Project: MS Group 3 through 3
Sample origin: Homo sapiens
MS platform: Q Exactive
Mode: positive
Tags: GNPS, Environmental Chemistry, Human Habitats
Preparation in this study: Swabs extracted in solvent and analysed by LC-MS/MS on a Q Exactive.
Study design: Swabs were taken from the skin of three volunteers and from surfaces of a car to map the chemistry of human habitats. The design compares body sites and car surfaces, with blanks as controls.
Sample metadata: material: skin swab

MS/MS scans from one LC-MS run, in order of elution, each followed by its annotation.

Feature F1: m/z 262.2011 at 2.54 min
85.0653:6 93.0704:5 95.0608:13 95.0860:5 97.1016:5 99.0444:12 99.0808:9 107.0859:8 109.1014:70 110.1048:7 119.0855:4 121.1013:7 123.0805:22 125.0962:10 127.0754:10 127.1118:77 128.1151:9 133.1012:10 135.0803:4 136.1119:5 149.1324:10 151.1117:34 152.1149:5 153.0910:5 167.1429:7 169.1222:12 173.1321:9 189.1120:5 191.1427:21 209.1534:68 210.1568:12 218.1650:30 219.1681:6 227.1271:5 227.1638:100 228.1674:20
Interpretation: C13H28NO4+; most likely C13H24O4 as [M+NH4]+. No structure assigned. (p = 0.98).
Candidates for C13H24O4 [M+NH4]+, with the chance of each: 11% CC(=O)CCC(O)C1(C)CCC(C(C)(C)O)O1; 89% something else
Annotated peaks: 85.0653 C5H9O+; 93.0704 C7H9+; 95.0860 C7H11+; 97.1016 C7H13+; 99.0444 C5H7O2+; 99.0808 C6H11O+; 107.0859 C8H11+; 109.1014 C8H13+; 119.0855 C9H11+; 121.1013 C9H13+; 127.0754 C7H11O2+; 127.1118 C8H15O+; 133.1012 C10H13+; 135.0803 C9H11O+; 149.1324 C11H17+; 151.1117 C10H15O+; 167.1429 C11H19O+ (C2H9NO3 lost); 169.1222 C10H17O2+ (C3H11NO2 lost); 173.1321 C13H17+ (H11NO4 lost); 189.1120 C9H17O4+ (C4H11N lost); 191.1427 C13H19O+ (H9NO3 lost); 209.1534 C13H21O2+ (2 H2O + NH3 lost); 227.1638 C13H23O3+ (H2O + NH3 lost)

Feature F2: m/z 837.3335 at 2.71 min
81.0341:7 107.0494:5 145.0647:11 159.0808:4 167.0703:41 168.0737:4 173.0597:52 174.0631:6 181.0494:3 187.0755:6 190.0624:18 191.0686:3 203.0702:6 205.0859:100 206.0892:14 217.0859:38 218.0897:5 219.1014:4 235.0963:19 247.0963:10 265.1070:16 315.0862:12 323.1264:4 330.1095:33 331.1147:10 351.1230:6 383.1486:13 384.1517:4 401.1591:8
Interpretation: Composition C44H53O16+; not identified further. (p = 1.00).
Candidates for C22H26O8 [2M+H]+, with the chance of each: 30% syringaresinol, COc1cc(C2OCC3C(c4cc(OC)c(O)c(OC)c4)OCC23)cc(OC)c1O; 70% something else
Annotated peaks: 81.0341 C5H5O+; 107.0494 C7H7O+; 145.0647 C10H9O+; 167.0703 C9H11O3+; 173.0597 C11H9O2+; 187.0755 C12H11O2+; 190.0624 C11H10O3+•; 203.0702 C12H11O3+; 205.0859 C12H13O3+; 217.0859 C13H13O3+; 235.0963 C13H15O4+; 247.0963 C14H15O4+; 265.1070 C14H17O5+; 315.0862 C17H15O6+; 330.1095 C18H18O6+•; 351.1230 C21H19O5+; 383.1486 C22H23O6+; 401.1591 C22H25O7+

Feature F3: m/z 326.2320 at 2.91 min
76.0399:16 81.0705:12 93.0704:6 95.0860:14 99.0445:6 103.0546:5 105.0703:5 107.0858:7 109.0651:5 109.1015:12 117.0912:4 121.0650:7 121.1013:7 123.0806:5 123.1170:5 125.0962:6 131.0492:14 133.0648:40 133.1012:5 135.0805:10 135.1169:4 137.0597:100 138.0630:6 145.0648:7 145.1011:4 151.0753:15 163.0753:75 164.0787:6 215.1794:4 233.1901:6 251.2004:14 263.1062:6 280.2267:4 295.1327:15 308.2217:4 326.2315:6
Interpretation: Composition C18H32NO4+; not identified further. (p = 0.98).
Annotated peaks: 81.0705 C6H9+; 93.0704 C7H9+; 95.0860 C7H11+; 99.0445 C5H7O2+; 103.0546 C8H7+; 105.0703 C8H9+; 107.0858 C8H11+; 109.0651 C7H9O+; 109.1015 C8H13+; 121.0650 C8H9O+; 121.1013 C9H13+; 123.1170 C9H15+; 131.0492 C9H7O+; 133.0648 C9H9O+; 133.1012 C10H13+; 135.0805 C9H11O+; 137.0597 C8H9O2+; 145.0648 C10H9O+; 151.0753 C9H11O2+; 163.0753 C10H11O2+; 215.1794 C16H23+; 233.1901 C16H25O+ (C2H7NO3 lost); 251.2004 C16H27O2+ (C2H5NO2 lost); 280.2267 C17H30NO2+ (CH2O2 lost); 326.2315 C18H32NO4+ (precursor)

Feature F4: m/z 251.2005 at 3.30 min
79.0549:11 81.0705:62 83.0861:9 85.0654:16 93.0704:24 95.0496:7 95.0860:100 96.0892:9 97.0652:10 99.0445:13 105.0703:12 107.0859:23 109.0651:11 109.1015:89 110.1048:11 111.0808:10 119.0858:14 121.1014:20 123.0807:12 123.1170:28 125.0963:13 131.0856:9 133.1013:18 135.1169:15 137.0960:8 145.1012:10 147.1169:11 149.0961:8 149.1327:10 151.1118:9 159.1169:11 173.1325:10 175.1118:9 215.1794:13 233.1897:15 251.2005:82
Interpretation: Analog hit: FA 20:3 | [M+H]+ | delta -56.0626 | -C4H8. Formula C16H26O2, [M+H]+. Suggests C4H8 fewer (shorter chain). The link is tentative.
Annotated peaks: 79.0549 C6H7+; 81.0705 C6H9+; 83.0861 C6H11+; 85.0654 C5H9O+; 93.0704 C7H9+; 95.0496 C6H7O+; 95.0860 C7H11+; 97.0652 C6H9O+; 105.0703 C8H9+; 107.0859 C8H11+; 109.1015 C8H13+; 111.0808 C7H11O+; 119.0858 C9H11+; 121.1014 C9H13+; 123.1170 C9H15+; 131.0856 C10H11+; 133.1013 C10H13+; 135.1169 C10H15+; 137.0960 C9H13O+; 147.1169 C11H15+; 149.0961 C10H13O+; 149.1327 C11H17+; 151.1118 C10H15O+; 173.1325 C13H17+ (C3H10O2 lost); 233.1897 C16H25O+ (H2O lost); 251.2005 C16H27O2+ (precursor)

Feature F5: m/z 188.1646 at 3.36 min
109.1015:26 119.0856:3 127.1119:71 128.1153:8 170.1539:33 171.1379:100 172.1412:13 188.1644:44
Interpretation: Composition C10H22NO2+; not identified further. (p = 0.99).
Annotated peaks: 109.1015 C8H13+ (C2H9NO2 lost); 127.1119 C8H15O+ (C2H7NO lost); 170.1539 C10H20NO+ (H2O lost); 171.1379 C10H19O2+ (NH3 lost); 188.1644 C10H22NO2+ (precursor)

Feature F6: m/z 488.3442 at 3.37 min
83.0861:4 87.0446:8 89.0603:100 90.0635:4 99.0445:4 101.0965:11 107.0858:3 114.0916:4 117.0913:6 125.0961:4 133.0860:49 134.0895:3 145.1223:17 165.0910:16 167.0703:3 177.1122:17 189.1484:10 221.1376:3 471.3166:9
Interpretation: C22H50NO10+; most likely C22H46O10 as [M+NH4]+. No structure assigned. (p = 0.85).
Candidates for C22H46O10 [M+NH4]+, with the chance of each: 38% CCCCOCCOCCOCCOCCOCCOCCOCCOCCOCCO; 4% CC(C)COCCOCCOCCOCCOCCOCCOCCOCCOCCO; 3% CCC(C)OCCOCCOCCOCCOCCOCCOCCOCCOCCO; 55% something else
Annotated peaks: 83.0861 C6H11+; 87.0446 C4H7O2+; 89.0603 C4H9O2+; 101.0965 C6H13O+; 117.0913 C6H13O2+; 133.0860 C6H13O3+; 145.1223 C8H17O2+; 165.0910 C10H13O2+; 177.1122 C8H17O4+; 189.1484 C10H21O3+; 471.3166 C22H47O10+ (NH3 lost)

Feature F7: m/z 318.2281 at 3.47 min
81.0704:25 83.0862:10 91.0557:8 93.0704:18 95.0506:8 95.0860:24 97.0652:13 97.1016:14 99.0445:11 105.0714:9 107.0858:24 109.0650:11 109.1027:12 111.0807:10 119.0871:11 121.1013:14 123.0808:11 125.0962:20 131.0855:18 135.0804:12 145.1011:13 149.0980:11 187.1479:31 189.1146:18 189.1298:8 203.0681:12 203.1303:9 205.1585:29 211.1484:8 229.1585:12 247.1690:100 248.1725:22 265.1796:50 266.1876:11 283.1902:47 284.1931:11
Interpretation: C16H32NO5+; most likely C16H28O5 as [M+NH4]+. No structure assigned. (p = 0.98).
Annotated peaks: 81.0704 C6H9+; 83.0862 C6H11+; 93.0704 C7H9+; 95.0860 C7H11+; 97.0652 C6H9O+; 97.1016 C7H13+; 99.0445 C5H7O2+; 107.0858 C8H11+; 109.0650 C7H9O+; 111.0807 C7H11O+; 121.1013 C9H13+; 131.0855 C10H11+; 135.0804 C9H11O+; 145.1011 C11H13+; 187.1479 C14H19+; 205.1585 C14H21O+; 229.1585 C16H21O+ (H11NO4 lost); 247.1690 C16H23O2+ (H9NO3 lost); 265.1796 C16H25O3+ (2 H2O + NH3 lost); 266.1876 C16H26O3+•; 283.1902 C16H27O4+ (H2O + NH3 lost)

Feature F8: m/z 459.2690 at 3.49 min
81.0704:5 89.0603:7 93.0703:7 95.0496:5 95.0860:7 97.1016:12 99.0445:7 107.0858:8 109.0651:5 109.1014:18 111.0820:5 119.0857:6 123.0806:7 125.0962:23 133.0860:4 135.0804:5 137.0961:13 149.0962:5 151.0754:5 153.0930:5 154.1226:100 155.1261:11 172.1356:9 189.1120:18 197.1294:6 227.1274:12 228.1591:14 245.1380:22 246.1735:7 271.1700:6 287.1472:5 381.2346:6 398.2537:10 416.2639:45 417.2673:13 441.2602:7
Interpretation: C22H39N2O8+; most likely C22H38N2O8 as [M+H]+. No structure assigned. (p = 0.93).
Annotated peaks: 81.0704 C6H9+; 89.0603 C4H9O2+; 93.0703 C7H9+; 95.0496 C6H7O+; 95.0860 C7H11+; 97.1016 C7H13+; 99.0445 C5H7O2+; 107.0858 C8H11+; 109.0651 C7H9O+; 109.1014 C8H13+; 119.0857 C9H11+; 133.0860 C6H13O3+; 135.0804 C9H11O+; 137.0961 C9H13O+; 149.0962 C10H13O+; 151.0754 C9H11O2+; 154.1226 C9H16NO+; 189.1120 C9H17O4+; 197.1294 C10H17N2O2+; 227.1274 C12H19O4+; 228.1591 C12H22NO3+; 245.1380 C12H21O5+; 398.2537 C21H36NO6+ (CH3NO2 lost); 416.2639 C21H38NO7+ (HNCO lost); 441.2602 C22H37N2O7+ (H2O lost)

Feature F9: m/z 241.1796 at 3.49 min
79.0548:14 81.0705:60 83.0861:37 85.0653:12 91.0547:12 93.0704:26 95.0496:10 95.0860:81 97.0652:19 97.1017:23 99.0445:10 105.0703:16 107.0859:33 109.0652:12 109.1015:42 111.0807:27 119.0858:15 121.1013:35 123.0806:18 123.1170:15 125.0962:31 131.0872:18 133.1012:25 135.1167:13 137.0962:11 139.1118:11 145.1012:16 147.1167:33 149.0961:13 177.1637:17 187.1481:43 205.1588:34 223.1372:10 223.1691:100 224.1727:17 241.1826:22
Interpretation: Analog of FA 18:2;O; mass difference -56.0626, -C4H8. Likely C14H24O3, observed as [M+H]+. The link is tentative.
Annotated peaks: 79.0548 C6H7+; 81.0705 C6H9+; 83.0861 C6H11+; 91.0547 C7H7+; 93.0704 C7H9+; 95.0496 C6H7O+; 95.0860 C7H11+; 97.0652 C6H9O+; 97.1017 C7H13+; 105.0703 C8H9+; 107.0859 C8H11+; 109.0652 C7H9O+; 109.1015 C8H13+; 111.0807 C7H11O+; 119.0858 C9H11+; 121.1013 C9H13+; 123.1170 C9H15+; 135.1167 C10H15+; 139.1118 C9H15O+; 145.1012 C11H13+ (C3H12O3 lost); 147.1167 C11H15+ (C3H10O3 lost); 177.1637 C13H21+ (CH2O2 + H2O lost); 187.1481 C14H19+ (3 H2O lost); 205.1588 C14H21O+ (2 H2O lost); 223.1691 C14H23O2+ (H2O lost); 241.1826 C14H25O3+ (precursor)

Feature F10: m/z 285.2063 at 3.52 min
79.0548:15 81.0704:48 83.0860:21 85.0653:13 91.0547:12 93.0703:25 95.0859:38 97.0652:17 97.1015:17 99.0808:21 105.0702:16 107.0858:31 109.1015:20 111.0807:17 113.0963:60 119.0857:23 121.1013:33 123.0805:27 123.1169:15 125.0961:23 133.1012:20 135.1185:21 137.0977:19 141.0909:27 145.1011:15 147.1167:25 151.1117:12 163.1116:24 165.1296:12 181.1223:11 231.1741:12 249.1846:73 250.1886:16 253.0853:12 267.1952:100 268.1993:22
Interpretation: C16H29O4+; most likely C16H28O4 as [M+H]+. No structure assigned. (p = 0.73).
Annotated peaks: 79.0548 C6H7+; 81.0704 C6H9+; 83.0860 C6H11+; 85.0653 C5H9O+; 91.0547 C7H7+; 93.0703 C7H9+; 95.0859 C7H11+; 97.0652 C6H9O+; 97.1015 C7H13+; 99.0808 C6H11O+; 105.0702 C8H9+; 107.0858 C8H11+; 109.1015 C8H13+; 111.0807 C7H11O+; 113.0963 C7H13O+; 119.0857 C9H11+; 121.1013 C9H13+; 123.1169 C9H15+; 133.1012 C10H13+; 141.0909 C8H13O2+; 145.1011 C11H13+; 147.1167 C11H15+; 151.1117 C10H15O+; 181.1223 C11H17O2+; 231.1741 C16H23O+ (3 H2O lost); 249.1846 C16H25O2+ (2 H2O lost); 267.1952 C16H27O3+ (H2O lost)

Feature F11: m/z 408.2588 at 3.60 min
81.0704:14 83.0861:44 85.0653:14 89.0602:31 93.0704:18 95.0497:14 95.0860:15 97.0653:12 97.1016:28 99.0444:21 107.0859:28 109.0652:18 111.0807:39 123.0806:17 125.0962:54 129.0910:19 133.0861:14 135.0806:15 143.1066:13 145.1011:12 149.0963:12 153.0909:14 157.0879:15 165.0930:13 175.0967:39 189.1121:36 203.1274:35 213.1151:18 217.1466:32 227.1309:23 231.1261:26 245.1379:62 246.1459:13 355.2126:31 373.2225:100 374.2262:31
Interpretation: Composition C19H38NO8+; not identified further. (p = 0.99).
Annotated peaks: 81.0704 C6H9+; 83.0861 C6H11+; 85.0653 C5H9O+; 89.0602 C4H9O2+; 93.0704 C7H9+; 95.0497 C6H7O+; 95.0860 C7H11+; 97.0653 C6H9O+; 97.1016 C7H13+; 99.0444 C5H7O2+; 107.0859 C8H11+; 109.0652 C7H9O+; 111.0807 C7H11O+; 129.0910 C7H13O2+; 133.0861 C6H13O3+; 135.0806 C9H11O+; 143.1066 C8H15O2+; 145.1011 C11H13+; 149.0963 C10H13O+; 153.0909 C9H13O2+; 157.0879 C11H11N+•; 175.0967 C8H15O4+; 189.1121 C9H17O4+; 203.1274 C10H19O4+; 213.1151 C14H15NO+•; 217.1466 C14H19NO+•; 245.1379 C12H21O5+; 355.2126 C19H31O6+ (2 H2O + NH3 lost); 373.2225 C19H33O7+ (H2O + NH3 lost)

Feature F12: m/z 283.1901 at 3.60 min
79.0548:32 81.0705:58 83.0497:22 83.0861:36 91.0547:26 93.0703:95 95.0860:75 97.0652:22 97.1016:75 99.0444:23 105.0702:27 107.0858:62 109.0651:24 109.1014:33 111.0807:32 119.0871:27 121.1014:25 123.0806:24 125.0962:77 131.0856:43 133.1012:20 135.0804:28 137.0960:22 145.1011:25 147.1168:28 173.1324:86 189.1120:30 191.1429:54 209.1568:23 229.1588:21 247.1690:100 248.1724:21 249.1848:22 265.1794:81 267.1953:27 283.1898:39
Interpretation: Composition C16H27O4+; not identified further. (p = 0.99).
Annotated peaks: 79.0548 C6H7+; 81.0705 C6H9+; 83.0497 C5H7O+; 83.0861 C6H11+; 91.0547 C7H7+; 93.0703 C7H9+; 95.0860 C7H11+; 97.0652 C6H9O+; 97.1016 C7H13+; 99.0444 C5H7O2+; 105.0702 C8H9+; 107.0858 C8H11+; 109.0651 C7H9O+; 109.1014 C8H13+; 111.0807 C7H11O+; 121.1014 C9H13+; 131.0856 C10H11+; 133.1012 C10H13+; 135.0804 C9H11O+; 137.0960 C9H13O+; 145.1011 C11H13+; 147.1168 C11H15+; 173.1324 C13H17+; 189.1120 C9H17O4+ (C7H10 lost); 191.1429 C13H19O+ (C3H8O3 lost); 229.1588 C16H21O+ (3 H2O lost); 247.1690 C16H23O2+ (2 H2O lost); 265.1794 C16H25O3+ (H2O lost); 283.1898 C16H27O4+ (precursor)
